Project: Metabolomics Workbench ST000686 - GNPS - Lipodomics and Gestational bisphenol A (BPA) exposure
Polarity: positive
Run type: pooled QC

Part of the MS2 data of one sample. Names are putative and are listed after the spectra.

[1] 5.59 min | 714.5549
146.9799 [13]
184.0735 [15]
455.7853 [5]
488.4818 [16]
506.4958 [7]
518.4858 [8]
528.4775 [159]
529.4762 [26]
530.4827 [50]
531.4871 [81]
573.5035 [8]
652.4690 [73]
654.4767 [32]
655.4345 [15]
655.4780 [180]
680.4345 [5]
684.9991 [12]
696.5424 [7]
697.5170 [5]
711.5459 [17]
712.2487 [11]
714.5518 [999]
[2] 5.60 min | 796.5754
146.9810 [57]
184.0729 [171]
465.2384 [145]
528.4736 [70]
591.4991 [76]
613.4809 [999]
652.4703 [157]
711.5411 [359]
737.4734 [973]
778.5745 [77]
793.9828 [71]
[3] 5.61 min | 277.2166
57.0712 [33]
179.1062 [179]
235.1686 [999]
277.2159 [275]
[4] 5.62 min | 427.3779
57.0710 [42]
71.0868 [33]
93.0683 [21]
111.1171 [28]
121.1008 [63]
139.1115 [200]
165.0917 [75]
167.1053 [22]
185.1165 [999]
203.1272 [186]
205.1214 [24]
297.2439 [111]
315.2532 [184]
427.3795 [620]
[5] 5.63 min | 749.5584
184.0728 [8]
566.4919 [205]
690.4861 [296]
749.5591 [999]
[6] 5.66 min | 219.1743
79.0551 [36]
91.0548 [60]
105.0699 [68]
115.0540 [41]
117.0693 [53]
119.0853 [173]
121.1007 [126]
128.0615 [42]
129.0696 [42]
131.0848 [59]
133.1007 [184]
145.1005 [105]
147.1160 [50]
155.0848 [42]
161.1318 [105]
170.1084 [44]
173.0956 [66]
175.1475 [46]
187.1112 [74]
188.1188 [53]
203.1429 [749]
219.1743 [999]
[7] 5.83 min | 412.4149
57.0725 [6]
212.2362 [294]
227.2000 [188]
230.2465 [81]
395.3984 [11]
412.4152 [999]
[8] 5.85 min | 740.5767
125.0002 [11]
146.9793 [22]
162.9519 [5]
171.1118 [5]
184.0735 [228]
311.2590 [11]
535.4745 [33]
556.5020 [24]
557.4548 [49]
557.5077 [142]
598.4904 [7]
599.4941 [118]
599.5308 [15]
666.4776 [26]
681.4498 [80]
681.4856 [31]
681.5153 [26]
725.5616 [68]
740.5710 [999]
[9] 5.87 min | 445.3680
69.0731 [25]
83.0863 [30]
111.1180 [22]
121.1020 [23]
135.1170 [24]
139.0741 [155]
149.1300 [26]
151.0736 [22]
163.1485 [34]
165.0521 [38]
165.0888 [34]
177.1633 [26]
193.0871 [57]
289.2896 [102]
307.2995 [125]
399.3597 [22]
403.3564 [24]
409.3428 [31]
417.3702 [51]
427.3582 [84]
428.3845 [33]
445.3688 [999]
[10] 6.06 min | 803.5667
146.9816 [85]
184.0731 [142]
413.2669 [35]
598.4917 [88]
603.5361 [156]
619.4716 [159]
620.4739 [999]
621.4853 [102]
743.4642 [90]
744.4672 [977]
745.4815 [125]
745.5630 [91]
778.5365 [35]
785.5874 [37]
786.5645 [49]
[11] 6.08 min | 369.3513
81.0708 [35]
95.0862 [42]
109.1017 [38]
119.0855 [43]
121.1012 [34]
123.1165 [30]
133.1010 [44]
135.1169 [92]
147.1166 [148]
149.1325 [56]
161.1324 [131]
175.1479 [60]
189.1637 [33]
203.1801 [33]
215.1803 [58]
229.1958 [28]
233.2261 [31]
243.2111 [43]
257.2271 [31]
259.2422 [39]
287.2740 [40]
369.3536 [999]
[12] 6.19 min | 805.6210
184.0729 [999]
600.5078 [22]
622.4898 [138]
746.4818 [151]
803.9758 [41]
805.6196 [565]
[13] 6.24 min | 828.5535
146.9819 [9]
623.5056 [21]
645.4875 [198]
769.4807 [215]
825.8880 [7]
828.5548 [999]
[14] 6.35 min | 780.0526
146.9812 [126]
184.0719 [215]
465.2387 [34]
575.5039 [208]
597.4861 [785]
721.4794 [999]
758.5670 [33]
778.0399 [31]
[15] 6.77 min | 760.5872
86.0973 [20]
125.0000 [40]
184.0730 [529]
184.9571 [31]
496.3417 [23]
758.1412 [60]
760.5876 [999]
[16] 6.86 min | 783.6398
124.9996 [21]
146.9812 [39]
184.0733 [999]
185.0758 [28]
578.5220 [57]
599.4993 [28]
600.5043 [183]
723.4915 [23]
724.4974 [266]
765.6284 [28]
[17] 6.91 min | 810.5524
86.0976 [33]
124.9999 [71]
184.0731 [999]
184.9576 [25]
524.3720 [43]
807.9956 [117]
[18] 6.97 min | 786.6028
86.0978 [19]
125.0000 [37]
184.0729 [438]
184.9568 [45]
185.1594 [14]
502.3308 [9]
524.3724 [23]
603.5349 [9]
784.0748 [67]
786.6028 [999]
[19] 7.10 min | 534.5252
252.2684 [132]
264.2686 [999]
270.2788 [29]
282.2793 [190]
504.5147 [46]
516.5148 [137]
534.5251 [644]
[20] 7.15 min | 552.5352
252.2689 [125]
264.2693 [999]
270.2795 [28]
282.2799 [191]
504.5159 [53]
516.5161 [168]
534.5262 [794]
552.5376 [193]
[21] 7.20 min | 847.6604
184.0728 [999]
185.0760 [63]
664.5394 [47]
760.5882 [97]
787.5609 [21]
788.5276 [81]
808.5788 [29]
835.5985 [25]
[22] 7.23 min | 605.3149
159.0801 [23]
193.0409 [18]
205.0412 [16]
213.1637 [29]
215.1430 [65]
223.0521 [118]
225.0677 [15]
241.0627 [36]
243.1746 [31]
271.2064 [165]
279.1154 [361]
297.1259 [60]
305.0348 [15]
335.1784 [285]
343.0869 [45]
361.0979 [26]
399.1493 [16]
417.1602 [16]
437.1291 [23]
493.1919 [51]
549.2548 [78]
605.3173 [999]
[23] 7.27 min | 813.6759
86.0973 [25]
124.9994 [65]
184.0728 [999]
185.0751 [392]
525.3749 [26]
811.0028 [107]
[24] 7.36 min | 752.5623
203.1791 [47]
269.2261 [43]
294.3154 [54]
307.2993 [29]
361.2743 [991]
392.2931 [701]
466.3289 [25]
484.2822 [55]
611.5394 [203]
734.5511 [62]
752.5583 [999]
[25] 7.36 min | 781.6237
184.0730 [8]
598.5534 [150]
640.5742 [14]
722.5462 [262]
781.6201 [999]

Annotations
1 (714.5549): No annotation.
2 (796.5754): Unknown.
3 (277.2166): Likely formula C18H28O2 ([M+H]+, ion C18H29O2+).
Peaks:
  m/z 179.1062 C11H15O2+ (C7H14 lost)
  m/z 235.1686 C15H23O2+ (C3H6 lost)
  m/z 277.2159 C18H29O2+ (precursor)
4 (427.3779): Level 3: related to the [M+H]+ ion of Di(2-ethylhexyl) adipate, CCCCC(CC)COC(=O)CCCCC(=O)OCC(CC)CCCC, with +C4H8 (+56.0626 Da). So [M+H]+ of C26H50O4. The scaffold is a hypothesis.
Peaks:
  m/z 57.0710 C4H9+
  m/z 111.1171 C8H15+
  m/z 167.1053 C10H15O2+
  m/z 185.1165 C10H17O3+
  m/z 203.1272 C10H19O4+
  m/z 297.2439 C18H33O3+ (C8H18O lost)
  m/z 315.2532 C18H35O4+ (C8H16 lost)
  m/z 427.3795 C26H51O4+ (precursor)
5 (749.5584): Likely formula C41H79N2O6P ([M+Na]+, ion C41H79N2NaO6P+). Class: Sphingolipids.
Peaks:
  m/z 690.4861 C38H70NNaO6P+ (C3H9N lost)
  m/z 749.5591 C41H79N2NaO6P+ (precursor)
6 (219.1743): Composition C15H23O+; not identified further.
Peaks:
  m/z 79.0551 C6H7+ (C9H16O lost)
  m/z 91.0548 C7H7+ (C8H16O lost)
  m/z 105.0699 C8H9+ (C7H14O lost)
  m/z 115.0540 C9H7+ (C6H16O lost)
  m/z 117.0693 C9H9+ (C6H14O lost)
  m/z 119.0853 C9H11+ (C6H12O lost)
  m/z 121.1007 C9H13+ (C6H10O lost)
  m/z 131.0848 C10H11+ (C5H12O lost)
  m/z 133.1007 C10H13+ (C5H10O lost)
  m/z 145.1005 C11H13+ (C4H10O lost)
  m/z 147.1160 C11H15+ (C4H8O lost)
  m/z 161.1318 C12H17+ (C3H6O lost)
  m/z 175.1475 C13H19+ (C2H4O lost)
  m/z 203.1429 C14H19O+ (CH4 lost)
  m/z 219.1743 C15H23O+ (precursor)
7 (412.4149): Likely formula C26H53NO2 ([M+H]+, ion C26H54NO2+). Class: Fatty Acyls.
Peaks:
  m/z 212.2362 C14H30N+
  m/z 227.2000 C14H27O2+ (C12H27N lost)
  m/z 230.2465 C14H32NO+ (C12H22O lost)
  m/z 412.4152 C26H54NO2+ (precursor)
Structure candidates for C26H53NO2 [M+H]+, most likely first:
  CCCCCCCCCCCCNCCOC(=O)CCCCCCCCCCC (in silico): 0.14
  not listed: 0.86
8 (740.5767): Not annotated.
9 (445.3680): Composition C29H49O3+; not identified further.
Peaks:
  m/z 83.0863 C6H11+
  m/z 121.1020 C9H13+
  m/z 135.1170 C10H15+
  m/z 139.0741 C8H11O2+
  m/z 163.1485 C12H19+
  m/z 177.1633 C13H21+
  m/z 289.2896 C21H37+ (C8H12O3 lost)
  m/z 307.2995 C21H39O+ (C8H10O2 lost)
  m/z 399.3597 C28H47O+ (CH2O2 lost)
  m/z 403.3564 C27H47O2+ (C2H2O lost)
  m/z 409.3428 C29H45O+ (2 H2O lost)
  m/z 417.3702 C28H49O2+ (CO lost)
  m/z 427.3582 C29H47O2+ (H2O lost)
  m/z 445.3688 C29H49O3+ (precursor)
10 (803.5667): No annotation.
11 (369.3513): Composition C27H45+; not identified further. Class: Steroids and steroid derivatives.
Peaks:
  m/z 81.0708 C6H9+
  m/z 95.0862 C7H11+
  m/z 109.1017 C8H13+
  m/z 119.0855 C9H11+
  m/z 121.1012 C9H13+
  m/z 123.1165 C9H15+
  m/z 133.1010 C10H13+
  m/z 135.1169 C10H15+
  m/z 147.1166 C11H15+
  m/z 149.1325 C11H17+
  m/z 161.1324 C12H17+
  m/z 175.1479 C13H19+ (C14H26 lost)
  m/z 189.1637 C14H21+ (C13H24 lost)
  m/z 203.1801 C15H23+ (C12H22 lost)
  m/z 215.1803 C16H23+ (C11H22 lost)
  m/z 229.1958 C17H25+ (C10H20 lost)
  m/z 233.2261 C17H29+ (C10H16 lost)
  m/z 243.2111 C18H27+ (C9H18 lost)
  m/z 257.2271 C19H29+ (C8H16 lost)
  m/z 259.2422 C19H31+ (C8H14 lost)
  m/z 287.2740 C21H35+ (C6H10 lost)
  m/z 369.3536 C27H45+ (precursor)
12 (805.6210): Unassigned.
13 (828.5535): Likely formula C46H80NO8P ([M+Na]+, ion C46H80NNaO8P+). Class: Glycerophospholipids.
Peaks:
  m/z 146.9819 C2H5NaO4P+
  m/z 769.4807 C43H71NaO8P+ (C3H9N lost)
  m/z 828.5548 C46H80NNaO8P+ (precursor)
14 (780.0526): No annotation.
15 (760.5872): Fragments are those of a phosphatidylcholine. Mass fits PC 34:1, C42H82NO8P, as [M+H]+.
Peaks:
  m/z 125.0000 C2H6O4P+
  m/z 184.0730 C5H15NO4P+
  m/z 496.3417 C24H51NO7P+
  m/z 760.5876 C42H83NO8P+ (precursor)
16 (783.6398): Likely formula C45H87N2O6P ([M+H]+, ion C45H88N2O6P+). Class: Sphingolipids.
Peaks:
  m/z 184.0733 C5H15NO4P+
  m/z 578.5220 C33H73NO4P+
17 (810.5524): Not annotated.
18 (786.6028): PC 36:2, C44H84NO8P, [M+H]+; phosphatidylcholine by its class-specific fragments.
Peaks:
  m/z 125.0000 C2H6O4P+
  m/z 184.0729 C5H15NO4P+
  m/z 524.3724 C26H55NO7P+
  m/z 786.6028 C44H85NO8P+ (precursor)
19 (534.5252): Composition C35H68NO2+; not identified further. Class: Sphingolipids.
Peaks:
  m/z 252.2684 C17H34N+
  m/z 264.2686 C18H34N+
  m/z 282.2793 C18H36NO+
  m/z 504.5147 C34H66NO+ (CH2O lost)
  m/z 516.5148 C35H66NO+ (H2O lost)
  m/z 534.5251 C35H68NO2+ (precursor)
20 (552.5352): Cer 18:1;O2/17:0, C35H69NO3, [M+H]+; ceramide by its class-specific fragments.
Peaks:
  m/z 252.2689 C17H34N+
  m/z 264.2693 C18H34N+
  m/z 282.2799 C18H36NO+
  m/z 504.5159 C34H66NO+ (CH4O2 lost)
  m/z 516.5161 C35H66NO+ (2 H2O lost)
  m/z 534.5262 C35H68NO2+ (H2O lost)
  m/z 552.5376 C35H70NO3+ (precursor)
21 (847.6604): Not annotated.
22 (605.3149): C33H50O6P2, [M+H]+: Bis (2,4-di-tert-butylphenyl) pentaerythritol diphosphite or an isomer (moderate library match). CC(C)(C)c1ccc(OP2OCC3(CO2)COP(Oc2ccc(C(C)(C)C)cc2C(C)(C)C)OC3)c(C(C)(C)C)c1.
Peaks:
  m/z 159.0801 C11H11O+
  m/z 213.1637 C16H21+
  m/z 215.1430 C15H19O+
  m/z 243.1746 C17H23O+
  m/z 271.2064 C19H27O+
  m/z 335.1784 C19H28O3P+
  m/z 605.3173 C33H51O6P2+ (precursor)
23 (813.6759): Unassigned.
24 (752.5623): Lipid PE O-38:5 (C43H78NO7P, [M+H]+); chains and positions are not fixed.
Peaks:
  m/z 203.1791 C15H23+
  m/z 269.2261 C20H29+
  m/z 294.3154 C20H40N+
  m/z 361.2743 C23H37O3+
  m/z 484.2822 C25H43NO6P+
  m/z 611.5394 C41H71O3+ (C2H8NO4P lost)
  m/z 734.5511 C43H77NO6P+ (H2O lost)
  m/z 752.5583 C43H79NO7P+ (precursor)
25 (781.6237): Likely formula C43H87N2O6P ([M+Na]+, ion C43H87N2NaO6P+). Class: Sphingolipids.
Peaks:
  m/z 722.5462 C40H78NNaO6P+ (C3H9N lost)
  m/z 781.6201 C43H87N2NaO6P+ (precursor)
